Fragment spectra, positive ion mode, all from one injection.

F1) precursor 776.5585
184.075:100%
86.098:29% (C5H12N+)
125.002:20%
81.072:11%
79.057:10%
91.057:10%
385.275:9%
185.077:8%
95.086:6% (C7H11+)
93.072:6%
Ion formula C45H79NO7P+; adduct and structure open. Likely class: Glycerophospholipids. (p = 0.98). Eluted at 6.3 min.

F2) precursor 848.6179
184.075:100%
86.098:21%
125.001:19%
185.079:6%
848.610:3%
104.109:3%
Ion formula C49H87NO8P+; adduct and structure open. Likely class: Glycerophospholipids. (p = 0.99). Eluted at 6.1 min.

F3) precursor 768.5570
184.076:100% (C12H10NO+)
125.002:21%
627.535:20% (C41H71O4+)
79.056:19%
95.088:17%
86.099:16%
91.057:15%
81.072:14%
628.545:14% (C37H75NO4P+)
93.072:13%
Ion formula C43H79NO8P+; adduct and structure open. Likely class: Glycerophospholipids. (p = 0.96). Eluted at 6.2 min.

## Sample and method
Organism: Mus musculus
Instrument: maXis
Preparation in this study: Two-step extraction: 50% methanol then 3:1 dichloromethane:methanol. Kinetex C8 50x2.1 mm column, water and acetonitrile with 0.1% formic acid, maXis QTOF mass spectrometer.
Material: heart tissue
Health: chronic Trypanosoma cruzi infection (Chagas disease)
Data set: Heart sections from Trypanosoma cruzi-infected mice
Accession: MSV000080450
